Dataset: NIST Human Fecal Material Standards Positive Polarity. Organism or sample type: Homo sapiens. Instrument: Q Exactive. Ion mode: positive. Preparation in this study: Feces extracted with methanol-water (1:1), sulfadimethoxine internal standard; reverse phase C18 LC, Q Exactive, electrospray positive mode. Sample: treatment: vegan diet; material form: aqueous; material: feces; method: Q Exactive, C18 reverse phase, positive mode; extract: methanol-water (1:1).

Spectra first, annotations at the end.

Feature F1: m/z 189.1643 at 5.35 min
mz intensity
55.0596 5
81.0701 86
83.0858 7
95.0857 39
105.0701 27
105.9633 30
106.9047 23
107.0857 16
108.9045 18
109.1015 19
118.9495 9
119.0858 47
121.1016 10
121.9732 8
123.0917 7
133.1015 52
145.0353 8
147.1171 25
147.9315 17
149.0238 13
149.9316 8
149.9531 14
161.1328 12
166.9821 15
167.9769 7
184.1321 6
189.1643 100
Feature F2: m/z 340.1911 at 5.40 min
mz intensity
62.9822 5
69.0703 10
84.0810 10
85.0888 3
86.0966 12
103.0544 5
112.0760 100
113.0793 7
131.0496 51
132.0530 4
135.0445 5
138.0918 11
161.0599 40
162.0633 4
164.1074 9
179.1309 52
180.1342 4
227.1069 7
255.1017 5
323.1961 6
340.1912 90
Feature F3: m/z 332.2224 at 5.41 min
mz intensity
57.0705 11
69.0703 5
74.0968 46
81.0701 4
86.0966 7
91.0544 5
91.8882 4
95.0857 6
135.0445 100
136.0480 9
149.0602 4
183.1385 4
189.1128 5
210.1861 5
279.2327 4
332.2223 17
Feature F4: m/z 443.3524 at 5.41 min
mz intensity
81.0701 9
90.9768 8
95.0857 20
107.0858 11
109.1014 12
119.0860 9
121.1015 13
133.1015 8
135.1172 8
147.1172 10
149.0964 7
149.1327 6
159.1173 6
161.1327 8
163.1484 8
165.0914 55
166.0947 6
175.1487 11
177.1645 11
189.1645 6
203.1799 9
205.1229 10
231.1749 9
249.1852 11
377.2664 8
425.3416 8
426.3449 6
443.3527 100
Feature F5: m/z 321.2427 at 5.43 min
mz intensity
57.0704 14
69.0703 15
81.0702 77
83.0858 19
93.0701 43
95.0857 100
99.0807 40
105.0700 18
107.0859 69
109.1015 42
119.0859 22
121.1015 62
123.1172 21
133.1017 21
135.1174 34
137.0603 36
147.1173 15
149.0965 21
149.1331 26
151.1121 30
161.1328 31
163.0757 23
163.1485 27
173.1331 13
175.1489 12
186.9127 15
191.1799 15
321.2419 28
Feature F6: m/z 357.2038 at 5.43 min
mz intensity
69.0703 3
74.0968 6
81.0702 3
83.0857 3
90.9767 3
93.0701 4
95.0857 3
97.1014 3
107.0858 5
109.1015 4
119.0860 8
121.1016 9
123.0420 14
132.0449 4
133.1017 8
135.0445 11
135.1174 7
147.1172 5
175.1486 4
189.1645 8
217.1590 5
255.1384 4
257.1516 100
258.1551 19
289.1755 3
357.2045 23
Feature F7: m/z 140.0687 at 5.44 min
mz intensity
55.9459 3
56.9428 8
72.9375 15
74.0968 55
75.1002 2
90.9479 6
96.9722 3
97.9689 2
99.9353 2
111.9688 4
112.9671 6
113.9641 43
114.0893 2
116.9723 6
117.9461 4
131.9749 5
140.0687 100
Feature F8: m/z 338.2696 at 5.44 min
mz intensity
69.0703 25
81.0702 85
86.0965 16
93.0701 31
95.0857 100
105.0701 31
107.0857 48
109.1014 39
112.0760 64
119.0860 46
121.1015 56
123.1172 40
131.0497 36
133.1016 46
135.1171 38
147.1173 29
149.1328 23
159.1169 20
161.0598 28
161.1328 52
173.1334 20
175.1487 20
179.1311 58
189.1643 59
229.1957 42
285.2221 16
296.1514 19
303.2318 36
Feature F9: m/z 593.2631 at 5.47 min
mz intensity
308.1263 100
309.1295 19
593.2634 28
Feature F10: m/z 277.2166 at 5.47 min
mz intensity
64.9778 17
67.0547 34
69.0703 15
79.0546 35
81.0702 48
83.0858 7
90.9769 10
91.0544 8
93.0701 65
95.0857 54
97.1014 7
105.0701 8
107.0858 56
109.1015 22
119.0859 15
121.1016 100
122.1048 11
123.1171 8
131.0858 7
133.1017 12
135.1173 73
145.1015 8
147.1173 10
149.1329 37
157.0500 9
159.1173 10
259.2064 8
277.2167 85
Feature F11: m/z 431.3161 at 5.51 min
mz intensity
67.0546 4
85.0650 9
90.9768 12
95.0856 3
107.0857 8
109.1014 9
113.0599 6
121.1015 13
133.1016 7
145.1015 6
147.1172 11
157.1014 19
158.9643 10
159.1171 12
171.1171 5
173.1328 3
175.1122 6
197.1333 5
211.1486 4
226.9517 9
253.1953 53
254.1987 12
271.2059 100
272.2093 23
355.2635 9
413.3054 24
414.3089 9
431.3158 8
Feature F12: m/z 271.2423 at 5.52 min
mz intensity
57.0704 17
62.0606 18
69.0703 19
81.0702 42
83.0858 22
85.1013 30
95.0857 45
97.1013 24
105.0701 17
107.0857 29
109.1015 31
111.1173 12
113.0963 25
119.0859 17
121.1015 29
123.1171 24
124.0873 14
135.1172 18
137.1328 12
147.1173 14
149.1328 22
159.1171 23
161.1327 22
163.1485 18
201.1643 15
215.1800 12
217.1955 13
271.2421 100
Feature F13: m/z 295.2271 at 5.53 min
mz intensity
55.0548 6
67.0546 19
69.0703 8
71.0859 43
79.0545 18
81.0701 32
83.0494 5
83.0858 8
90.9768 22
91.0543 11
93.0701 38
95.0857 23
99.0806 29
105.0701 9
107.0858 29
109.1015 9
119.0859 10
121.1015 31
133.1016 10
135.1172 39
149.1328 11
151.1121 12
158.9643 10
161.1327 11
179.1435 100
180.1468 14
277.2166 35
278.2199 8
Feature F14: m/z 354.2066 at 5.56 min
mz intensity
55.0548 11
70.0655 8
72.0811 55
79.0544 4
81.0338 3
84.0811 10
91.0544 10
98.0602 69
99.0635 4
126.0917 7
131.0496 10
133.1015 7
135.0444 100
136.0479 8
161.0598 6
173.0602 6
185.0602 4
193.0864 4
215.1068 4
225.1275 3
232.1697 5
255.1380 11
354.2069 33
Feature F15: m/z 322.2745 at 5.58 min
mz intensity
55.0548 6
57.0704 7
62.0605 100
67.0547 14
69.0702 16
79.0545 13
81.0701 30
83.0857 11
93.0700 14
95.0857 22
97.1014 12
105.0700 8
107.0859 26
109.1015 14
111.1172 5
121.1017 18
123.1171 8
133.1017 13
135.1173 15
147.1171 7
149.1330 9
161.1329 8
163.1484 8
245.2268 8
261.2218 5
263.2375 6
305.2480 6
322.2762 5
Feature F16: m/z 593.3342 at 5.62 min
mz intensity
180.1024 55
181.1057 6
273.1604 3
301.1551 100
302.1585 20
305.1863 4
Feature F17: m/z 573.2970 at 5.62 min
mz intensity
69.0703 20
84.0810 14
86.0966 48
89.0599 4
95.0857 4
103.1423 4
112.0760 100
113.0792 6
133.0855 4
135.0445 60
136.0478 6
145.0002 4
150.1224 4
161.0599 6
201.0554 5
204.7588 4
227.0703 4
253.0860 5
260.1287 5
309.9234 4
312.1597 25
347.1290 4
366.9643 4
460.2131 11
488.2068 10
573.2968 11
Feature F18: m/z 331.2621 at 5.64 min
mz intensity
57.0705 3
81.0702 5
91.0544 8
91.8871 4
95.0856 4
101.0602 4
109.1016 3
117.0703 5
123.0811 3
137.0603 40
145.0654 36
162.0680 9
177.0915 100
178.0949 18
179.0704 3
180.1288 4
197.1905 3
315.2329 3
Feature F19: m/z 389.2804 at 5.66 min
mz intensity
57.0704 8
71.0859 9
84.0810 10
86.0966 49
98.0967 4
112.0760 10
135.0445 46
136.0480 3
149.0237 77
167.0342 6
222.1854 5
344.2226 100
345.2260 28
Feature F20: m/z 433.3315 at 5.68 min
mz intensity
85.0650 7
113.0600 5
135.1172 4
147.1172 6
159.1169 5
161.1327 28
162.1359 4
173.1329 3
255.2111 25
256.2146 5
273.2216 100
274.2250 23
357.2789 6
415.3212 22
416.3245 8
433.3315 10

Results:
F1 (189.1643): The ion is C14H21+.
Assigned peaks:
  81.0701: C6H9+ (C8H12 lost)
  83.0858: C6H11+ (C8H10 lost)
  95.0857: C7H11+ (C7H10 lost)
  105.0701: C8H9+ (C6H12 lost)
  107.0857: C8H11+ (C6H10 lost)
  109.1015: C8H13+ (C6H8 lost)
  119.0858: C9H11+ (C5H10 lost)
  121.1016: C9H13+ (C5H8 lost)
  133.1015: C10H13+ (C4H8 lost)
  147.1171: C11H15+ (C3H6 lost)
  161.1328: C12H17+ (C2H4 lost)
  189.1643: C14H21+ (precursor)
F2 (340.1911): The ion is C21H26NO3+. Likely class: Benzodioxoles.
Assigned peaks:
  69.0703: C5H9+
  84.0810: C5H10N+
  86.0966: C5H12N+
  103.0544: C8H7+
  112.0760: C6H10NO+
  131.0496: C9H7O+
  135.0445: C8H7O2+
  138.0918: C8H12NO+
  161.0599: C10H9O2+ (C11H17NO lost)
  164.1074: C10H14NO+ (C11H12O2 lost)
  179.1309: C11H17NO+•
  227.1069: C15H15O2+ (C6H11NO lost)
  255.1017: C16H15O3+ (C5H11N lost)
  340.1912: C21H26NO3+ (precursor)
F3 (332.2224): The ion is C20H30NO3+. Likely class: Benzodioxoles.
Assigned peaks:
  57.0705: C4H9+
  69.0703: C5H9+
  74.0968: C4H12N+
  81.0701: C6H9+
  86.0966: C5H12N+
  91.0544: C7H7+
  95.0857: C7H11+
  135.0445: C8H7O2+ (C12H23NO lost)
  210.1861: C13H24NO+ (C7H6O2 lost)
  332.2223: C20H30NO3+ (precursor)
F4 (443.3524): C29H47O3+; most likely C29H46O3 as [M+H]+. No structure assigned.
Assigned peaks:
  81.0701: C6H9+
  95.0857: C7H11+
  107.0858: C8H11+
  109.1014: C8H13+
  119.0860: C9H11+
  121.1015: C9H13+
  133.1015: C10H13+
  135.1172: C10H15+
  147.1172: C11H15+
  149.0964: C10H13O+
  149.1327: C11H17+
  159.1173: C12H15+
  161.1327: C12H17+
  163.1484: C12H19+
  165.0914: C10H13O2+
  175.1487: C13H19+
  177.1645: C13H21+
  189.1645: C14H21+
  203.1799: C15H23+
  205.1229: C13H17O2+
  231.1749: C16H23O+
  249.1852: C16H25O2+ (C13H22O lost)
  425.3416: C29H45O2+ (H2O lost)
  443.3527: C29H47O3+ (precursor)
F5 (321.2427): C20H33O3+; most likely C20H32O3 as [M+H]+. No structure assigned.
Assigned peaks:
  57.0704: C4H9+
  69.0703: C5H9+
  81.0702: C6H9+
  83.0858: C6H11+
  93.0701: C7H9+
  95.0857: C7H11+
  99.0807: C6H11O+
  105.0700: C8H9+
  107.0859: C8H11+
  109.1015: C8H13+
  119.0859: C9H11+
  121.1015: C9H13+
  123.1172: C9H15+ (C11H18O3 lost)
  133.1017: C10H13+ (C10H20O3 lost)
  135.1174: C10H15+ (C10H18O3 lost)
  137.0603: C8H9O2+ (C12H24O lost)
  147.1173: C11H15+ (C9H18O3 lost)
  149.0965: C10H13O+ (C10H20O2 lost)
  149.1331: C11H17+ (C9H16O3 lost)
  151.1121: C10H15O+ (C10H18O2 lost)
  161.1328: C12H17+ (C8H16O3 lost)
  163.0757: C10H11O2+ (C10H22O lost)
  163.1485: C12H19+ (C8H14O3 lost)
  173.1331: C13H17+ (C7H16O3 lost)
  175.1489: C13H19+ (C7H14O3 lost)
  191.1799: C14H23+ (C6H10O3 lost)
  321.2419: C20H33O3+ (precursor)
F6 (357.2038): C20H30NaO4+; most likely C20H30O4 as [M+Na]+. No structure assigned.
Chance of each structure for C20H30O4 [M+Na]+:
  CC=C(C)C(=O)OC1C=C(C(=O)O)CCC=C(C)CCCC1(C)C, p=0.23
  Lapidine, CC=C(C)C(=O)OC1CC(C)=CC(=O)C2(C)CCC(O)(C(C)C)C12, p=0.08
  other, p=0.69
Assigned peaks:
  93.0701: C7H9+
  107.0858: C8H11+
  119.0860: C9H11+
  121.1016: C9H13+
  123.0420: C5H8NaO2+
  133.1017: C10H13+
  135.0445: C8H7O2+
  135.1174: C10H15+
  147.1172: C11H15+
  175.1486: C13H19+ (C7H11NaO4 lost)
  189.1645: C14H21+ (C6H9NaO4 lost)
  217.1590: C15H21O+ (C5H9NaO3 lost)
  255.1384: C17H19O2+ (C3H11NaO2 lost)
  257.1516: C15H22NaO2+ (C5H8O2 lost)
  357.2045: C20H30NaO4+ (precursor)
F7 (140.0687): Unassigned.
F8 (338.2696): The ion is C20H36NO3+.
Assigned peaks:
  69.0703: C5H9+
  81.0702: C6H9+
  93.0701: C7H9+
  95.0857: C7H11+
  105.0701: C8H9+
  107.0857: C8H11+
  109.1014: C8H13+
  119.0860: C9H11+
  121.1015: C9H13+
  123.1172: C9H15+
  131.0497: C9H7O+
  133.1016: C10H13+
  135.1171: C10H15+
  147.1173: C11H15+ (C9H21NO3 lost)
  149.1328: C11H17+ (C9H19NO3 lost)
  159.1169: C12H15+ (C8H21NO3 lost)
  161.0598: C10H9O2+ (C10H27NO lost)
  161.1328: C12H17+ (C8H19NO3 lost)
  173.1334: C13H17+ (C7H19NO3 lost)
  175.1487: C13H19+ (C7H17NO3 lost)
  179.1311: C11H17NO+•
  189.1643: C14H21+ (C6H15NO3 lost)
  229.1957: C17H25+ (C3H11NO3 lost)
  285.2221: C20H29O+ (2 H2O + NH3 lost)
  303.2318: C20H31O2+ (H2O + NH3 lost)
F9 (593.2631): The ion is C34H38N2NaO6+.
Assigned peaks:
  308.1263: C17H19NNaO3+
  593.2634: C34H38N2NaO6+ (precursor)
F10 (277.2166): The ion is C18H29O2+. May be an in-source fragment.
Assigned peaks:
  67.0547: C5H7+
  69.0703: C5H9+
  79.0546: C6H7+ (C12H22O2 lost)
  81.0702: C6H9+ (C12H20O2 lost)
  83.0858: C6H11+ (C12H18O2 lost)
  91.0544: C7H7+ (C11H22O2 lost)
  93.0701: C7H9+ (C11H20O2 lost)
  95.0857: C7H11+ (C11H18O2 lost)
  97.1014: C7H13+ (C11H16O2 lost)
  105.0701: C8H9+ (C10H20O2 lost)
  107.0858: C8H11+ (C10H18O2 lost)
  109.1015: C8H13+ (C10H16O2 lost)
  119.0859: C9H11+ (C9H18O2 lost)
  121.1016: C9H13+ (C9H16O2 lost)
  123.1171: C9H15+ (C9H14O2 lost)
  131.0858: C10H11+ (C8H18O2 lost)
  133.1017: C10H13+ (C8H16O2 lost)
  135.1173: C10H15+ (C8H14O2 lost)
  145.1015: C11H13+ (C7H16O2 lost)
  147.1173: C11H15+ (C7H14O2 lost)
  149.1329: C11H17+ (C7H12O2 lost)
  159.1173: C12H15+ (C6H14O2 lost)
  259.2064: C18H27O+ (H2O lost)
  277.2167: C18H29O2+ (precursor)
F11 (431.3161): The ion is C27H43O4+. Likely class: Steroids and steroid derivatives.
Assigned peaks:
  67.0546: C5H7+
  85.0650: C5H9O+
  107.0857: C8H11+
  109.1014: C8H13+
  113.0599: C6H9O2+
  121.1015: C9H13+
  133.1016: C10H13+
  145.1015: C11H13+
  147.1172: C11H15+
  157.1014: C12H13+
  159.1171: C12H15+
  171.1171: C13H15+
  175.1122: C12H15O+
  197.1333: C15H17+
  253.1953: C19H25+ (C8H18O4 lost)
  271.2059: C19H27O+ (C8H16O3 lost)
  355.2635: C24H35O2+ (C3H8O2 lost)
  413.3054: C27H41O3+ (H2O lost)
  431.3158: C27H43O4+ (precursor)
F12 (271.2423): The ion is C20H31+.
Assigned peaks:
  57.0704: C4H9+
  69.0703: C5H9+
  81.0702: C6H9+ (C14H22 lost)
  83.0858: C6H11+ (C14H20 lost)
  85.1013: C6H13+ (C14H18 lost)
  95.0857: C7H11+ (C13H20 lost)
  97.1013: C7H13+ (C13H18 lost)
  105.0701: C8H9+ (C12H22 lost)
  107.0857: C8H11+ (C12H20 lost)
  109.1015: C8H13+ (C12H18 lost)
  111.1173: C8H15+ (C12H16 lost)
  119.0859: C9H11+ (C11H20 lost)
  121.1015: C9H13+ (C11H18 lost)
  123.1171: C9H15+ (C11H16 lost)
  135.1172: C10H15+ (C10H16 lost)
  137.1328: C10H17+ (C10H14 lost)
  147.1173: C11H15+ (C9H16 lost)
  149.1328: C11H17+ (C9H14 lost)
  159.1171: C12H15+ (C8H16 lost)
  161.1327: C12H17+ (C8H14 lost)
  163.1485: C12H19+ (C8H12 lost)
  201.1643: C15H21+ (C5H10 lost)
  215.1800: C16H23+ (C4H8 lost)
  217.1955: C16H25+ (C4H6 lost)
  271.2421: C20H31+ (precursor)
F13 (295.2271): Lipid FA 18:3;O (C18H30O3, [M+H]+), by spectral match. Belongs to fatty acid.
Assigned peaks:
  55.0548: C4H7+
  67.0546: C5H7+
  69.0703: C5H9+
  71.0859: C5H11+
  79.0545: C6H7+
  81.0701: C6H9+
  83.0494: C5H7O+
  83.0858: C6H11+
  91.0543: C7H7+
  93.0701: C7H9+
  95.0857: C7H11+
  99.0806: C6H11O+ (C12H20O2 lost)
  105.0701: C8H9+ (C10H22O3 lost)
  107.0858: C8H11+ (C10H20O3 lost)
  109.1015: C8H13+ (C10H18O3 lost)
  119.0859: C9H11+ (C9H20O3 lost)
  121.1015: C9H13+ (C9H18O3 lost)
  133.1016: C10H13+ (C8H18O3 lost)
  135.1172: C10H15+ (C8H16O3 lost)
  149.1328: C11H17+ (C7H14O3 lost)
  151.1121: C10H15O+ (C8H16O2 lost)
  161.1327: C12H17+ (C6H14O3 lost)
  179.1435: C12H19O+ (C6H12O2 lost)
  277.2166: C18H29O2+ (H2O lost)
F14 (354.2066): The ion is C22H28NO3+. Likely class: Benzodioxoles.
Assigned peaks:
  55.0548: C4H7+
  70.0655: C4H8N+
  72.0811: C4H10N+
  79.0544: C6H7+
  84.0811: C5H10N+
  91.0544: C7H7+
  98.0602: C5H8NO+
  126.0917: C7H12NO+
  131.0496: C9H7O+
  133.1015: C10H13+
  135.0444: C8H7O2+
  161.0598: C10H9O2+ (C12H19NO lost)
  173.0602: C11H9O2+ (C11H19NO lost)
  185.0602: C12H9O2+ (C10H19NO lost)
  215.1068: C14H15O2+ (C8H13NO lost)
  232.1697: C15H22NO+ (C7H6O2 lost)
  255.1380: C17H19O2+ (C5H9NO lost)
  354.2069: C22H28NO3+ (precursor)
F15 (322.2745): Fragments are those of a N-acylethanolamine. Mass fits NAE 18:3, C20H35NO2, as [M+H]+.
Assigned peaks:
  55.0548: C4H7+
  57.0704: C4H9+
  62.0605: C2H8NO+
  67.0547: C5H7+
  69.0702: C5H9+
  79.0545: C6H7+
  81.0701: C6H9+
  83.0857: C6H11+
  93.0700: C7H9+
  95.0857: C7H11+
  97.1014: C7H13+
  105.0700: C8H9+
  107.0859: C8H11+
  109.1015: C8H13+
  111.1172: C8H15+
  121.1017: C9H13+
  123.1171: C9H15+ (C11H21NO2 lost)
  133.1017: C10H13+ (C10H23NO2 lost)
  135.1173: C10H15+ (C10H21NO2 lost)
  147.1171: C11H15+ (C9H21NO2 lost)
  149.1330: C11H17+ (C9H19NO2 lost)
  161.1329: C12H17+ (C8H19NO2 lost)
  163.1484: C12H19+ (C8H17NO2 lost)
  245.2268: C18H29+ (C2H7NO2 lost)
  261.2218: C18H29O+ (C2H7NO lost)
  263.2375: C18H31O+ (C2H5NO lost)
  305.2480: C20H33O2+ (NH3 lost)
  322.2762: C20H36NO2+ (precursor)
F16 (593.3342): The ion is C33H45N4O6+. Likely class: Tetrapyrroles and derivatives.
Assigned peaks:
  180.1024: C10H14NO2+
  301.1551: C17H21N2O3+
F17 (573.2970): C34H41N2O6+; most likely C34H40N2O6 as [M+H]+. No structure assigned. Likely class: Benzodioxoles.
Chance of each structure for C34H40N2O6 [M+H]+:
  O=C(C1C=CC(c2ccc3c(c2)OCO3)C(C(=O)N2CCCCC2)C1CCc1ccc2c(c1)OCO2)N1CCCCC1, p=0.30
  O=C(C=CC1C(CCc2ccc3c(c2)OCO3)C(C(=O)N2CCCCC2)C1c1ccc2c(c1)OCO2)N1CCCCC1, p=0.11
  other, p=0.59
Assigned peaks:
  69.0703: C5H9+
  84.0810: C5H10N+
  86.0966: C5H12N+
  95.0857: C7H11+
  112.0760: C6H10NO+
  135.0445: C8H7O2+
  161.0599: C10H9O2+
  201.0554: C12H9O3+
  253.0860: C16H13O3+
  260.1287: C15H18NO3+
  312.1597: C19H22NO3+
  347.1290: C22H19O4+
  460.2131: C28H30NO5+ (C6H11NO lost)
  488.2068: C29H30NO6+ (C5H11N lost)
  573.2968: C34H41N2O6+ (precursor)
F18 (331.2621): The ion is C22H35O2+.
Chance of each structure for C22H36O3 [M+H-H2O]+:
  11-paradol, CCCCCCCCCCCCC(=O)CCc1ccc(O)c(OC)c1, p=0.36
  other, p=0.64
Assigned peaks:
  81.0702: C6H9+
  91.0544: C7H7+
  95.0856: C7H11+
  117.0703: C9H9+
  137.0603: C8H9O2+ (C14H26 lost)
  145.0654: C10H9O+ (C12H26O lost)
  177.0915: C11H13O2+ (C11H22 lost)
F19 (389.2804): C23H37N2O3+; most likely C23H33NO3 as [M+NH4]+. No structure assigned. Likely class: Benzodioxoles.
Chance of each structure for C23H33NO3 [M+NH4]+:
  11-(1,3-benzodioxol-5-yl)-1-piperidin-1-ylundec-10-en-1-one, O=C(CCCCCCCCC=Cc1ccc2c(c1)OCO2)N1CCCCC1 (in silico), p=0.21
  other, p=0.79
Assigned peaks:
  57.0704: C4H9+
  71.0859: C5H11+
  84.0810: C5H10N+
  86.0966: C5H12N+
  98.0967: C6H12N+
  112.0760: C6H10NO+
  135.0445: C8H7O2+
  149.0237: C8H5O3+
  222.1854: C14H24NO+ (C9H13NO2 lost)
  344.2226: C21H30NO3+ (C2H7N lost)
F20 (433.3315): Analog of Tigogenin (CC1CCC2(OC1)OC1CC3C4CCC5CC(O)CCC5(C)C4CCC3(C)C1C2C); mass difference +15.9949, +O. 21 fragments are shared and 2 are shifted. Formula C27H44O4, [M+H]+. Treat the relationship as a lead only.
Assigned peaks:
  85.0650: C5H9O+
  135.1172: C10H15+
  147.1172: C11H15+
  159.1169: C12H15+
  161.1327: C12H17+
  173.1329: C13H17+
  255.2111: C19H27+ (C8H18O4 lost)
  273.2216: C19H29O+ (C8H16O3 lost)
  433.3315: C27H45O4+ (precursor)
